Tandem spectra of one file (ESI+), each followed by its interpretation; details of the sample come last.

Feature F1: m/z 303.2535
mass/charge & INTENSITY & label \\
55.0548 & 159 & C4H7+ \\
57.0704 & 127 & C4H9+ \\
67.0547 & 388 & C5H7+ \\
69.0703 & 503 & C5H9+ \\
71.0496 & 248 & C4H7O+ \\
81.0702 & 841 & C6H9+ \\
83.0858 & 315 & C6H11+ \\
93.0701 & 111 & C7H9+ \\
95.0857 & 1000 & C7H11+ \\
97.1014 & 352 & C7H13+ \\
99.0442 & 142 & C5H7O2+ \\
101.0598 & 127 & C5H9O2+ \\
107.0855 & 126 & C8H11+ \\
109.1013 & 574 & C8H13+ \\
111.1170 & 192 & C8H15+ \\
119.0856 & 203 & C9H11+ \\
121.1013 & 243 & C9H13+ \\
123.1170 & 323 & C9H15+ \\
133.1015 & 316 & C10H13+ \\
137.0964 & 138 & C9H13O+ \\
137.1325 & 229 & C10H17+ \\
147.1170 & 250 & C11H15+ \\
161.1328 & 123 & C12H17+ \\
193.1944 & 111 & C14H25+ \\
203.1797 & 727 & C15H23+ \\
211.2060 & 999 & C14H27O+ (loss of C3H8O3) \\
221.1904 & 459 & C15H25O+ (loss of C2H10O3) \\
239.2011 & 229 & C15H27O2+ (loss of C2H8O2) \\
What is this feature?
C17H35O4+; most likely C17H34O4 as [M+H]+. No structure assigned. Estimated probability 0.98. RT 5.2 min.

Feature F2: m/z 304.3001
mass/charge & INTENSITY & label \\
58.0656 & 138 & C3H8N+ \\
67.0547 & 19 & C5H7+ \\
71.0494 & 22 &  \\
81.0702 & 34 & C6H9+ \\
91.0543 & 445 & C7H7+ \\
95.0856 & 53 & C7H11+ \\
96.0889 & 30 &  \\
101.0595 & 20 &  \\
109.1014 & 29 & C8H13+ \\
124.1205 & 20 &  \\
204.1831 & 46 &  \\
212.2094 & 62 &  \\
212.2372 & 203 & C14H30N+ (loss of C7H8) \\
219.0967 & 19 &  \\
222.1937 & 50 &  \\
240.2034 & 30 &  \\
304.3001 & 1000 & C21H38N+ precursor \\
Identity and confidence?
Benzododecinium, CCCCCCCCCCCC[N+](C)(C)Cc1ccccc1 or a close isomer (C21H38N, [M]+). Class: Benzene and substituted derivatives. Estimated probability 0.90. RT 5.4 min.
Possible structures for C21H38N [M]+ (probability): Benzododecinium, CCCCCCCCCCCC[N+](C)(C)Cc1ccccc1 0.90; other 0.10

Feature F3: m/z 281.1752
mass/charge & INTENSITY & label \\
57.0704 & 111 & C4H9+ \\
67.0548 & 69 & C5H7+ \\
69.0702 & 107 & C5H9+ \\
71.0497 & 45 & C4H7O+ \\
71.0859 & 70 & C5H11+ \\
81.0702 & 130 & C6H9+ \\
83.0860 & 99 & C6H11+ \\
91.8905 & 67 &  \\
93.0702 & 63 & C7H9+ \\
95.0859 & 118 & C7H11+ \\
95.8969 & 53 &  \\
97.1013 & 120 & C7H13+ \\
99.0806 & 63 & C6H11O+ \\
109.1017 & 55 & C8H13+ \\
119.0856 & 76 & C9H11+ \\
121.1013 & 98 & C9H13+ \\
123.0807 & 58 &  \\
133.1010 & 69 & C10H13+ \\
211.0969 & 91 & C11H15O4+ (loss of C5H10) \\
281.1751 & 1000 & C16H25O4+ precursor \\
What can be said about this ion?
Composition C16H25O4+; not identified further. Estimated probability 1.00. RT 5.4 min.

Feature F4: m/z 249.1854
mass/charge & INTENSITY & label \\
71.0860 & 117 & C5H11+ \\
81.0702 & 41 & C6H9+ \\
95.0495 & 58 & C6H7O+ \\
95.0856 & 41 & C7H11+ \\
99.0807 & 58 & C6H11O+ \\
105.0699 & 76 & C8H9+ \\
109.0286 & 458 & C6H5O2+ \\
109.1016 & 59 & C8H13+ \\
123.0442 & 75 & C7H7O2+ \\
133.1018 & 75 & C10H13+ \\
137.0601 & 149 & C8H9O2+ \\
151.1122 & 70 & C10H15O+ (loss of C6H10O) \\
161.0964 & 51 & C11H13O+ (loss of C5H12O) \\
179.1069 & 1000 & C11H15O2+ (loss of C5H10) \\
249.1839 & 81 & C16H25O2+ precursor \\
Best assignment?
Composition C16H25O2+; not identified further. Estimated probability 0.99. RT 5.4 min.

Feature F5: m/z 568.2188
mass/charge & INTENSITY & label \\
105.0337 & 148 & C7H5O+ \\
149.0600 & 1000 & C9H9O2+ \\
193.0859 & 181 & C11H13O3+ \\
Which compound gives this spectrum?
C30H34NO10+; most likely C30H30O10 as [M+NH4]+. No structure assigned. Estimated probability 0.99. RT 5.4 min.
Possible structures for C30H30O10 [M+NH4]+ (probability): O=C(OCCOCCOC(=O)c1ccccc1C(=O)OCCOCCOC(=O)c1ccccc1)c1ccccc1 (in silico) 0.19; other 0.81

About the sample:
Sample origin: Homo sapiens
Instrument: Q Exactive
Study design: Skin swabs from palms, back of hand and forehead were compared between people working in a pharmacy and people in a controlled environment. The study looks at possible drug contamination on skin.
This injection: material: skin swab
Study: Pharm vs Control Skin study
Tags: Skin, Metabolomics, Drugs
